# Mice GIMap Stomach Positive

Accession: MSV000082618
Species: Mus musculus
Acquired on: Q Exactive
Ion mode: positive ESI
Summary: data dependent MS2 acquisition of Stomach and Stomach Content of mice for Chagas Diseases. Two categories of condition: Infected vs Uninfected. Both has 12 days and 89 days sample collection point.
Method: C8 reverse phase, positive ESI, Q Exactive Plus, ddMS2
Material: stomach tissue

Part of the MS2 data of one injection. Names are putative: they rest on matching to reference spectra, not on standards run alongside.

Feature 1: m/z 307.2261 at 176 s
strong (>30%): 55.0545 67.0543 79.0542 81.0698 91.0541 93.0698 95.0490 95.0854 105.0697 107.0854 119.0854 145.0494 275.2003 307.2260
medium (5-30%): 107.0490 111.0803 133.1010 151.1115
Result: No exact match. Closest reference: FA 18:3;O2 ([M+H-H2O]+ 293.2111), shifted by +14.0157 (+CH2). 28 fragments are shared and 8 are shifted. Ion formula C19H31O3+. Suggests one more CH2 (methylated form or homolog). The formula is firmer than the structure.
Annotated peaks: m/z 307.2260 C19H31O3+ precursor | m/z 275.2003 C18H27O2+ (CH4O lost) | m/z 151.1115 C10H15O+ | m/z 133.1010 C10H13+ | m/z 119.0854 C9H11+ | m/z 111.0803 C7H11O+ | m/z 107.0854 C8H11+ | m/z 107.0490 C7H7O+ | m/z 105.0697 C8H9+ | m/z 95.0854 C7H11+ | m/z 95.0490 C6H7O+ | m/z 93.0698 C7H9+ | m/z 91.0541 C7H7+ | m/z 81.0698 C6H9+ | m/z 79.0542 C6H7+ | m/z 67.0543 C5H7+ | m/z 55.0545 C4H7+

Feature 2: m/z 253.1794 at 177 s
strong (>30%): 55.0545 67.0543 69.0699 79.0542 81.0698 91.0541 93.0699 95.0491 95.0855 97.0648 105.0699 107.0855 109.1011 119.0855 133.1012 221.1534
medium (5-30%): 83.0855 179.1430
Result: Composition C15H25O3+; not identified further. (p = 1.00).
Annotated peaks: m/z 221.1534 C14H21O2+ (CH4O lost) | m/z 179.1430 C12H19O+ (C3H6O2 lost) | m/z 133.1012 C10H13+ | m/z 119.0855 C9H11+ | m/z 109.1011 C8H13+ | m/z 107.0855 C8H11+ | m/z 105.0699 C8H9+ | m/z 97.0648 C6H9O+ | m/z 95.0855 C7H11+ | m/z 95.0491 C6H7O+ | m/z 93.0699 C7H9+ | m/z 91.0541 C7H7+ | m/z 83.0855 C6H11+ | m/z 81.0698 C6H9+ | m/z 79.0542 C6H7+ | m/z 69.0699 C5H9+ | m/z 67.0543 C5H7+ | m/z 55.0545 C4H7+

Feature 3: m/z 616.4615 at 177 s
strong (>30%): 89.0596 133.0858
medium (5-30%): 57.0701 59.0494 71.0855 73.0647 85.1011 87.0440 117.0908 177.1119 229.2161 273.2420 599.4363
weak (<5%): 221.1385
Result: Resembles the [M+NH4]+ spectrum of Polidocanol (CCCCCCCCCCCCOCCOCCOCCOCCOCCOCCOCCOCCOCCO, m/z 600.4681); the precursor differs by +O. 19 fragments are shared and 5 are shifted. Formula C30H62O11, [M+NH4]+. Probably an extra oxygen (hydroxylated or oxidized form); the site is not known. The scaffold is a hypothesis.
Annotated peaks: m/z 599.4363 C30H63O11+ (NH3 lost) | m/z 273.2420 C16H33O3+ | m/z 229.2161 C14H29O2+ | m/z 221.1385 C10H21O5+ | m/z 177.1119 C8H17O4+ | m/z 133.0858 C6H13O3+ | m/z 117.0908 C6H13O2+ | m/z 89.0596 C4H9O2+ | m/z 87.0440 C4H7O2+ | m/z 85.1011 C6H13+ | m/z 73.0647 C4H9O+ | m/z 71.0855 C5H11+ | m/z 59.0494 C3H7O+ | m/z 57.0701 C4H9+

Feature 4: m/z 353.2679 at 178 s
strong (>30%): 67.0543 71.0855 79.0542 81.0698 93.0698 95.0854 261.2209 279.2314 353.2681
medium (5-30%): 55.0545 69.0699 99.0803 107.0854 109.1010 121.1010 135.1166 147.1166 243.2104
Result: Composition C21H37O4+; not identified further. (p = 1.00).
Annotated peaks: m/z 353.2681 C21H37O4+ precursor | m/z 279.2314 C18H31O2+ (C3H6O2 lost) | m/z 261.2209 C18H29O+ (C3H8O3 lost) | m/z 243.2104 C18H27+ | m/z 147.1166 C11H15+ | m/z 135.1166 C10H15+ | m/z 121.1010 C9H13+ | m/z 109.1010 C8H13+ | m/z 107.0854 C8H11+ | m/z 99.0803 C6H11O+ | m/z 95.0854 C7H11+ | m/z 93.0698 C7H9+ | m/z 81.0698 C6H9+ | m/z 79.0542 C6H7+ | m/z 71.0855 C5H11+ | m/z 69.0699 C5H9+ | m/z 67.0543 C5H7+ | m/z 55.0545 C4H7+

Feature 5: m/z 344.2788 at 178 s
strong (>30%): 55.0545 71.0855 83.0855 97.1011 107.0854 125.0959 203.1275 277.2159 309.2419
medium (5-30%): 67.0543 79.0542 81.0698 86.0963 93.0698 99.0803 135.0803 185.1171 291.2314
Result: Composition C19H38NO4+; not identified further. Likely class: Fatty Acyls. (p = 0.97).
Annotated peaks: m/z 309.2419 C19H33O3+ (H2O + NH3 lost) | m/z 291.2314 C19H31O2+ (2 H2O + NH3 lost) | m/z 277.2159 C18H29O2+ (CH9NO2 lost) | m/z 203.1275 C10H19O4+ | m/z 185.1171 C10H17O3+ | m/z 135.0803 C9H11O+ | m/z 125.0959 C8H13O+ | m/z 107.0854 C8H11+ | m/z 99.0803 C6H11O+ | m/z 97.1011 C7H13+ | m/z 93.0698 C7H9+ | m/z 83.0855 C6H11+ | m/z 81.0698 C6H9+ | m/z 79.0542 C6H7+ | m/z 71.0855 C5H11+ | m/z 67.0543 C5H7+ | m/z 55.0545 C4H7+

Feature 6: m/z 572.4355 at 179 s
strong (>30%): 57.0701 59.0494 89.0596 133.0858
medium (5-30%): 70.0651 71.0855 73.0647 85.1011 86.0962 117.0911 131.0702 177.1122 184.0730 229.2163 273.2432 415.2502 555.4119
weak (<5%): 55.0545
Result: Composition C28H62NO10+; not identified further. Likely class: Organooxygen compounds. (p = 1.00).
Annotated peaks: m/z 229.2163 C14H29O2+ | m/z 177.1122 C8H17O4+ | m/z 133.0858 C6H13O3+ | m/z 131.0702 C6H11O3+ | m/z 117.0911 C6H13O2+ | m/z 89.0596 C4H9O2+ | m/z 85.1011 C6H13+ | m/z 73.0647 C4H9O+ | m/z 71.0855 C5H11+ | m/z 59.0494 C3H7O+ | m/z 57.0701 C4H9+ | m/z 55.0545 C4H7+

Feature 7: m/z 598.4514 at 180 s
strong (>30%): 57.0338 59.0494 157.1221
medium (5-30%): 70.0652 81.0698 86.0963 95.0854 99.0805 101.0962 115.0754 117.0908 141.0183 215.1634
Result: Ion C30H64NO10+, likely [M+NH4]+ of C30H60O10; structure open. (p = 0.94).
Annotated peaks: m/z 215.1634 C12H23O3+ | m/z 157.1221 C9H17O2+ | m/z 141.0183 C6H5O4+ | m/z 117.0908 C6H13O2+ | m/z 115.0754 C6H11O2+ | m/z 101.0962 C6H13O+ | m/z 99.0805 C6H11O+ | m/z 95.0854 C7H11+ | m/z 81.0698 C6H9+ | m/z 59.0494 C3H7O+ | m/z 57.0338 C3H5O+
Structure candidates for C30H60O10 [M+NH4]+, most likely first: C=CCOCC(C)OCC(C)OCC(C)OCC(C)OCC(C)OCC(C)OCC(C)OCC(C)OCC(C)O (in silico) 9% | C=CCOC(C)COC(C)COC(C)COC(C)COC(C)COC(C)COC(C)COC(C)COC(C)CO (in silico) 5% | something else 86%

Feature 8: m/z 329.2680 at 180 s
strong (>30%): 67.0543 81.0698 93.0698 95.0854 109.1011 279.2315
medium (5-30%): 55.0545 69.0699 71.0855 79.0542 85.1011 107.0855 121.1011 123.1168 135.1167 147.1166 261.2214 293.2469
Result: Ion C19H37O4+, likely [M+H]+ of C19H36O4; structure open. (p = 0.86).
Annotated peaks: m/z 293.2469 C19H33O2+ (2 H2O lost) | m/z 279.2315 C18H31O2+ (CH6O2 lost) | m/z 261.2214 C18H29O+ (CH8O3 lost) | m/z 147.1166 C11H15+ | m/z 135.1167 C10H15+ | m/z 123.1168 C9H15+ | m/z 121.1011 C9H13+ | m/z 109.1011 C8H13+ | m/z 107.0855 C8H11+ | m/z 95.0854 C7H11+ | m/z 93.0698 C7H9+ | m/z 85.1011 C6H13+ | m/z 81.0698 C6H9+ | m/z 79.0542 C6H7+ | m/z 71.0855 C5H11+ | m/z 69.0699 C5H9+ | m/z 67.0543 C5H7+ | m/z 55.0545 C4H7+

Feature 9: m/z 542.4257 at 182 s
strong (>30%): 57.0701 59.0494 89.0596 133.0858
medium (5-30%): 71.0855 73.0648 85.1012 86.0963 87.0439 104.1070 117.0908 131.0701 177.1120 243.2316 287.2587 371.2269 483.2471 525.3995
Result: Composition C27H60NO9+; not identified further. Likely class: Organooxygen compounds. (p = 0.96).
Annotated peaks: m/z 525.3995 C27H57O9+ (NH3 lost) | m/z 371.2269 C16H35O9+ | m/z 243.2316 C15H31O2+ | m/z 177.1120 C8H17O4+ | m/z 133.0858 C6H13O3+ | m/z 131.0701 C6H11O3+ | m/z 117.0908 C6H13O2+ | m/z 89.0596 C4H9O2+ | m/z 87.0439 C4H7O2+ | m/z 85.1012 C6H13+ | m/z 73.0648 C4H9O+ | m/z 71.0855 C5H11+ | m/z 59.0494 C3H7O+ | m/z 57.0701 C4H9+

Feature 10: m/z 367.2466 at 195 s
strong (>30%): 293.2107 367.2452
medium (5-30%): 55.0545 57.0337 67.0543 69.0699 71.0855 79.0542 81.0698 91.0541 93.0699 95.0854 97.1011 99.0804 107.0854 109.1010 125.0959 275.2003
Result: No confident match or formula.

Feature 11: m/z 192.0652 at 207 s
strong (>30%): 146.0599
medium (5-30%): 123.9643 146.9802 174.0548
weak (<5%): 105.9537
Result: Ion C10H10NO3+, likely [M+H]+ of C10H9NO3; structure open. (p = 0.99).
Annotated peaks: m/z 174.0548 C10H8NO2+ (H2O lost) | m/z 146.0599 C9H8NO+ (CH2O2 lost)
Structure candidates for C10H9NO3 [M+H]+, most likely first: (2-oxo-2,3-dihydro-1H-indol-3-yl)acetic acid, O=C(O)CC1C(O)=Nc2ccccc21 30% | 5-hydroxyindole-3-acetic acid, O=C(O)Cc1c[nH]c2ccc(O)cc12 3% | something else 67%

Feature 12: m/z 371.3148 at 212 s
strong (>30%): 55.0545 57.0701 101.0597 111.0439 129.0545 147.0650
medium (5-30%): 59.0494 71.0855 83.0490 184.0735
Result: Level 2: Di(2-ethylhexyl) adipate | C22H42O4 | [M+H]+ | CCCCC(CC)COC(=O)CCCCC(=O)OCC(CC)CCCC. (Lipids and lipid-like molecules > Fatty Acyls).
Annotated peaks: m/z 147.0650 C6H11O4+ | m/z 129.0545 C6H9O3+ | m/z 111.0439 C6H7O2+ | m/z 101.0597 C5H9O2+ | m/z 83.0490 C5H7O+ | m/z 71.0855 C5H11+ | m/z 57.0701 C4H9+ (*CCCC) | m/z 55.0545 C4H7+

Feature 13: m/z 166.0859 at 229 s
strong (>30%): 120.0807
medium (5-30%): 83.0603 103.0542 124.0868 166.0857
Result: Composition C9H12NO2+; not identified further. Likely class: Carboxylic acids and derivatives. (p = 1.00).
Annotated peaks: m/z 166.0857 C9H12NO2+ precursor | m/z 120.0807 C8H10N+ (CH2O2 lost) | m/z 103.0542 C8H7+ (CH5NO2 lost)

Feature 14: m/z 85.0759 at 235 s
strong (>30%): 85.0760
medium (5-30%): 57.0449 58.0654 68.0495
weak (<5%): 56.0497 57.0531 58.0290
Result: Composition C4H9N2+; not identified further. (p = 1.00).
Annotated peaks: m/z 85.0760 C4H9N2+ precursor | m/z 68.0495 C4H6N+ (NH3 lost) | m/z 58.0654 C3H8N+ (HCN lost) | m/z 57.0449 C2H5N2+ (C2H4 lost) | m/z 56.0497 C3H6N+ (CH3N lost)

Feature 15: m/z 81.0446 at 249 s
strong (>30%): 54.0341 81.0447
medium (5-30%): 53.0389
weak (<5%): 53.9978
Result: Ion C4H5N2+, likely [M+H]+ of C4H4N2; structure open. (p = 0.91).
Annotated peaks: m/z 81.0447 C4H5N2+ precursor | m/z 54.0341 C3H4N+ (HCN lost)
Structure candidates, most likely first: Pyrimidine, c1cncnc1 as [M+H]+ 18% | 1H-imidazol-5-ylmethanol, OCc1cnc[nH]1 as [M+H-H2O]+ 7% | Pyrazine, c1cnccn1 as [M+H]+ 3% | something else 72%

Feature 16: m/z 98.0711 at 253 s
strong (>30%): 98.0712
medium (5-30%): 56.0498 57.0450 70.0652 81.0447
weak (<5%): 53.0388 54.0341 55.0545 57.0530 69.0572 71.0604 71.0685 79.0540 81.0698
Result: Composition C4H8N3+; not identified further. (p = 1.00).
Annotated peaks: m/z 98.0712 C4H8N3+ precursor | m/z 81.0447 C4H5N2+ (NH3 lost) | m/z 71.0604 C3H7N2+ (HCN lost) | m/z 57.0450 C2H5N2+ (C2H3N lost) | m/z 56.0498 C3H6N+ (CH2N2 lost) | m/z 54.0341 C3H4N+ (CH4N2 lost)

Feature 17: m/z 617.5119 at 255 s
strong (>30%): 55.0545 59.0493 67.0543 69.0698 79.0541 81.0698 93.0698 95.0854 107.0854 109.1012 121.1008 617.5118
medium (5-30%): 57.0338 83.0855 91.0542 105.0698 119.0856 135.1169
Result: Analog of DG 36:6; mass difference +4.0313, +H4. 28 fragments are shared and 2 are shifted. That gives C39H68O5 ([M+H]+). Likely change: four more hydrogens. The link is tentative.
Annotated peaks: m/z 617.5118 C39H69O5+ precursor | m/z 135.1169 C10H15+ | m/z 121.1008 C9H13+ | m/z 119.0856 C9H11+ | m/z 109.1012 C8H13+ | m/z 107.0854 C8H11+ | m/z 105.0698 C8H9+ | m/z 95.0854 C7H11+ | m/z 93.0698 C7H9+ | m/z 91.0542 C7H7+ | m/z 83.0855 C6H11+ | m/z 81.0698 C6H9+ | m/z 79.0541 C6H7+ | m/z 69.0698 C5H9+ | m/z 67.0543 C5H7+ | m/z 57.0338 C3H5O+ | m/z 55.0545 C4H7+

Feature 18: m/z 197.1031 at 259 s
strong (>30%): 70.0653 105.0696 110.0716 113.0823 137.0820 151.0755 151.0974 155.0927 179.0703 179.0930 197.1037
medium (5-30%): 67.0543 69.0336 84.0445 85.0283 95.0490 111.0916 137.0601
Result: Tentative composition C8H13N4O2+. (p = 0.77).
Annotated peaks: m/z 197.1037 C8H13N4O2+ precursor | m/z 179.0930 C8H11N4O+ (H2O lost) | m/z 155.0927 C6H11N4O+ (C2H2O lost) | m/z 151.0974 C7H11N4+ (CH2O2 lost) | m/z 137.0820 C6H9N4+ (C2H4O2 lost) | m/z 113.0823 C4H9N4+ (C4H4O2 lost) | m/z 111.0916 C6H11N2+ (C2H2N2O2 lost) | m/z 110.0716 C5H8N3+ (C3H5NO2 lost) | m/z 95.0490 C6H7O+ | m/z 85.0283 C4H5O2+ | m/z 84.0445 C4H6NO+ | m/z 70.0653 C4H8N+ | m/z 69.0336 C4H5O+ | m/z 67.0543 C5H7+

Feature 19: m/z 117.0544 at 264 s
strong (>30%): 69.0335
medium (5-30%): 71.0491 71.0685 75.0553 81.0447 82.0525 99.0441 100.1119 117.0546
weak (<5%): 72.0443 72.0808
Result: Ion C5H9O3+, likely [M+H]+ of C5H8O3; structure open. (p = 0.98).
Annotated peaks: m/z 117.0546 C5H9O3+ precursor | m/z 99.0441 C5H7O2+ (H2O lost) | m/z 71.0491 C4H7O+ (CH2O2 lost) | m/z 69.0335 C4H5O+ (CH4O2 lost)

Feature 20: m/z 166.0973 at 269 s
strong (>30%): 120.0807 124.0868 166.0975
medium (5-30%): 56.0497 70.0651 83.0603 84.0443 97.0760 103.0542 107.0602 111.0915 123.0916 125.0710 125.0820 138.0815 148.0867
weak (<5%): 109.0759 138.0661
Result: Ion C8H12N3O+, likely [M+H]+ of C8H11N3O; structure open. (p = 0.85).
Annotated peaks: m/z 166.0975 C8H12N3O+ precursor | m/z 148.0867 C8H10N3+ (H2O lost) | m/z 138.0661 C6H8N3O+ (C2H4 lost) | m/z 125.0710 C6H9N2O+ (C2H3N lost) | m/z 124.0868 C6H10N3+ (C2H2O lost) | m/z 123.0916 C7H11N2+ (HNCO lost) | m/z 111.0915 C6H11N2+ (C2HNO lost) | m/z 109.0759 C6H9N2+ (C2H3NO lost) | m/z 107.0602 C6H7N2+ (C2H5NO lost) | m/z 97.0760 C5H9N2+ (C3H3NO lost) | m/z 84.0443 C4H6NO+ (C4H6N2 lost) | m/z 83.0603 C4H7N2+ (C4H5NO lost) | m/z 70.0651 C4H8N+ (C4H4N2O lost) | m/z 56.0497 C3H6N+
Structure candidates for C8H11N3O [M+H]+, most likely first: N-(4,6-dimethylpyrimidin-2-yl)acetamide, CC(=O)Nc1nc(C)cc(C)n1 10% | something else 90%
